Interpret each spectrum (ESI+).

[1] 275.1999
    275.201 491 [precursor]
    257.190 152 [C18H25O+ (loss of H2O)]
    217.159 91 [C15H21O+ (loss of C3H6O)]
    189.128 999 [C13H17O+ (loss of C5H10O)]
    177.128 121 [C12H17O+ (loss of C6H10O)]
    176.047 144
    171.117 168 [C13H15+]
    159.117 112 [C12H15+]
    147.117 189 [C11H15+]
    147.081 105 [C10H11O+]
    145.101 136 [C11H13+]
    133.101 115 [C10H13+]
    131.086 133 [C10H11+]
    119.086 174 [C9H11+]
    109.065 88 [C7H9O+]
    107.086 125 [C8H11+]
    105.070 105 [C8H9+]
    93.070 94 [C7H9+]
Assignment: Composition C18H27O2+; not identified further. RT = 3.7 min

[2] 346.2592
    311.222 999 [C18H31O4+ (loss of H2O + NH3)]
    293.211 599 [C18H29O3+ (loss of 2 H2O + NH3)]
    275.201 570 [C18H27O2+ (loss of H9NO3)]
    257.190 218 [C18H25O+ (loss of H11NO4)]
    211.170 221 [C13H23O2+]
    189.128 596 [C13H17O+]
    165.128 313 [C11H17O+]
    155.107 456 [C9H15O2+]
    151.076 304 [C9H11O2+]
    149.096 171 [C10H13O+]
    127.112 451 [C8H15O+]
    125.096 333 [C8H13O+]
    125.060 447 [C7H9O2+]
    123.080 540 [C8H11O+]
    109.065 174 [C7H9O+]
    107.086 247 [C8H11+]
    99.044 452 [C5H7O2+]
    95.086 182 [C7H11+]
Assignment: Best ion formula, uncertain: C18H36NO5+. RT = 3.7 min

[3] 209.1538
    209.154 877 [precursor]
    163.112 917 [C11H15O+ (loss of C2H6O)]
    151.112 796 [C10H15O+ (loss of C3H6O)]
    149.060 383
    145.101 728 [C11H13+ (loss of C2H8O2)]
    139.112 953 [C9H15O+ (loss of C4H6O)]
    135.117 925 [C10H15+ (loss of C3H6O2)]
    133.101 442 [C10H13+ (loss of C3H8O2)]
    123.117 434 [C9H15+ (loss of C4H6O2)]
    123.081 427 [C8H11O+ (loss of C5H10O)]
    121.101 523 [C9H13+ (loss of C4H8O2)]
    121.065 475 [C8H9O+ (loss of C5H12O)]
    107.086 968 [C8H11+]
    95.086 921 [C7H11+]
    95.049 314 [C6H7O+]
    93.070 999 [C7H9+]
    81.070 539 [C6H9+]
    79.055 520 [C6H7+]
Assignment: Composition C13H21O2+; not identified further. RT = 3.7 min

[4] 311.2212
    275.201 411 [C18H27O2+ (loss of 2 H2O)]
    211.169 388 [C13H23O2+]
    193.159 505 [C13H21O+]
    189.128 798
    175.148 409 [C13H19+]
    165.128 418 [C11H17O+]
    155.107 539 [C9H15O2+]
    149.096 372 [C10H13O+]
    147.117 373 [C11H15+]
    127.112 999 [C8H15O+]
    125.096 524 [C8H13O+]
    123.081 811 [C8H11O+]
    119.086 290 [C9H11+]
    107.086 728 [C8H11+]
    105.070 380 [C8H9+]
    99.081 419 [C6H11O+]
    95.086 316 [C7H11+]
    93.070 292 [C7H9+]
Assignment: Composition C18H31O4+; not identified further. RT = 3.7 min

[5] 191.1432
    191.143 430 [precursor]
    173.133 382 [C13H17+ (loss of H2O)]
    173.096 160
    163.112 97 [C11H15O+ (loss of C2H4)]
    149.133 94 [C11H17+ (loss of C2H2O)]
    149.096 118 [C10H13O+ (loss of C3H6)]
    147.117 94 [C11H15+ (loss of C2H4O)]
    145.101 327 [C11H13+ (loss of C2H6O)]
    135.080 116 [C9H11O+ (loss of C4H8)]
    133.101 999 [C10H13+ (loss of C3H6O)]
    131.086 349 [C10H11+ (loss of C3H8O)]
    121.101 97 [C9H13+ (loss of C4H6O)]
    121.065 88 [C8H9O+ (loss of C5H10)]
    119.086 136 [C9H11+ (loss of C4H8O)]
    107.086 110 [C8H11+ (loss of C5H8O)]
    105.070 257 [C8H9+ (loss of C5H10O)]
    93.070 96 [C7H9+ (loss of C6H10O)]
    91.054 85 [C7H7+]
Assignment: Composition C13H19O+; not identified further. RT = 3.7 min

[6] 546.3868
    297.192 24
    279.181 34
    239.149 31
    221.139 56 [C10H21O5+]
    177.112 71 [C8H17O4+]
    175.097 27
    133.086 861 [C6H13O3+]
    131.070 36
    117.091 28
    89.060 999 [C4H9O2+]
    87.044 117 [C4H7O2+]
Assignment: Ion C25H56NO11+, likely [M+NH4]+ of C25H52O11; structure open. Likely class: Organooxygen compounds. RT = 3.7 min.
Candidates for C25H52O11 [M+NH4]+, with the chance of each: CC(CO)OCC(C)OCC(C)OCC(C)OCC(C)OCCOCCOCCOCCOCCO (in silico) (0.11); CC(O)COC(C)COC(C)COC(C)COC(C)COCCOCCOCCOCCOCCO (in silico) (0.05); not listed (0.84)

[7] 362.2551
    327.218 131 [C18H31O5+ (loss of H2O + NH3)]
    153.091 117 [C9H13O2+]
    151.112 122 [C10H15O+]
    143.107 786 [C8H15O2+]
    125.096 899 [C8H13O+]
    123.081 140 [C8H11O+]
    119.086 261 [C9H11+]
    107.086 596 [C8H11+]
    101.060 645 [C5H9O2+]
    99.044 130 [C5H7O2+]
    97.101 264 [C7H13+]
    97.065 108 [C6H9O+]
    95.086 122 [C7H11+]
    93.070 114 [C7H9+]
    91.054 158 [C7H7+]
    85.065 285 [C5H9O+]
    85.029 999 [C4H5O2+]
    83.049 535 [C5H7O+]
Assignment: Ion C18H36NO6+, likely [M+NH4]+ of C18H32O6; structure open. RT = 3.7 min

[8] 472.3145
    455.285 52 [C21H43O10+ (loss of NH3)]
    263.149 34
    235.155 45 [C11H23O5+]
    223.118 57 [C9H19O6+]
    205.107 999 [C9H17O5+]
    189.128 29
    177.113 53 [C8H17O4+]
    161.082 35
    133.086 65 [C6H13O3+]
    129.091 29
    117.091 41 [C6H13O2+]
    117.055 233 [C5H9O3+]
    109.065 31
    99.044 29
    95.085 30
    95.049 32
    89.060 216 [C4H9O2+]
    87.044 119 [C4H7O2+]
Assignment: Ion C21H46NO10+, likely [M+NH4]+ of C21H42O10; structure open. RT = 3.7 min

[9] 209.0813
    209.081 259 [precursor]
    181.086 220 [C10H13O3+ (loss of CO)]
    177.055 422 [C10H9O3+ (loss of CH4O)]
    153.091 220 [C9H13O2+ (loss of C2O2)]
    151.112 205
    149.096 127
    149.060 999 [C9H9O2+ (loss of C2H4O2)]
    125.060 297 [C7H9O2+ (loss of C4H4O2)]
    123.081 221 [C8H11O+ (loss of C3H2O3)]
    121.065 742 [C8H9O+ (loss of C3H4O3)]
    107.086 136 [C8H11+]
    106.041 570 [C7H6O+•]
    103.054 132 [C8H7+]
    97.065 136 [C6H9O+]
    95.049 152 [C6H7O+]
    93.070 243 [C7H9+]
    93.034 292 [C6H5O+]
    91.054 252 [C7H7+]
Assignment: Composition C11H13O4+; not identified further. RT = 3.8 min

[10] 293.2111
    293.212 450 [precursor]
    275.201 394 [C18H27O2+ (loss of H2O)]
    207.138 307 [C13H19O2+ (loss of C5H10O)]
    193.159 440 [C13H21O+]
    189.128 719 [C13H17O+]
    175.148 384 [C13H19+]
    165.128 294 [C11H17O+]
    155.107 418 [C9H15O2+]
    149.096 557 [C10H13O+]
    147.117 343 [C11H15+]
    127.112 999 [C8H15O+]
    125.096 600 [C8H13O+]
    123.081 759 [C8H11O+]
    119.086 286 [C9H11+]
    107.086 848 [C8H11+]
    105.070 462 [C8H9+]
    99.081 285 [C6H11O+]
    93.070 322 [C7H9+]
Assignment: Composition C18H29O3+; not identified further. RT = 3.8 min

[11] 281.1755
    281.174 300 [precursor]
    263.164 258 [C16H23O3+ (loss of H2O)]
    245.154 347 [C16H21O2+ (loss of 2 H2O)]
    235.094 202
    211.076 117
    195.102 239 [C11H15O3+ (loss of C5H10O)]
    177.091 499 [C11H13O2+]
    159.081 312
    155.107 392 [C9H15O2+]
    151.112 132 [C10H15O+]
    149.096 155 [C10H13O+]
    135.081 204 [C9H11O+]
    133.101 132 [C10H13+]
    131.086 145 [C10H11+]
    127.112 999 [C8H15O+]
    107.086 107 [C8H11+]
    107.049 104 [C7H7O+]
    81.070 107 [C6H9+]
Assignment: Composition C16H25O4+; not identified further. RT = 3.8 min

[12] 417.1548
    417.155 185 [precursor]
    387.145 89 [C21H23O7+ (loss of CH2O)]
    235.096 46 [C13H15O4+]
    233.081 89 [C13H13O4+]
    205.086 64 [C12H13O3+]
    191.070 920 [C11H11O3+]
    181.050 933 [C9H9O4+]
    173.060 239 [C11H9O2+]
    167.070 999 [C9H11O3+]
    163.076 208 [C10H11O2+]
    148.052 74
    145.065 60 [C10H9O+]
    131.049 228 [C9H7O+]
    117.070 40 [C9H9+]
    109.065 38
    107.049 60 [C7H7O+]
    103.054 117 [C8H7+]
    95.049 37
Assignment: Composition C22H25O8+; not identified further. Likely class: Furanoid lignans. RT = 3.8 min

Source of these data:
Organism listed for the study: Homo sapiens
Acquired on: Q Exactive
Study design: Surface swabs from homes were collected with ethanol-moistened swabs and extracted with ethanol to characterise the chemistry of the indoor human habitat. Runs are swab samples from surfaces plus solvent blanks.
Setting: house
Material: surface swab
Extract: ethanol
Dataset: Homechem LCMS data
Tags: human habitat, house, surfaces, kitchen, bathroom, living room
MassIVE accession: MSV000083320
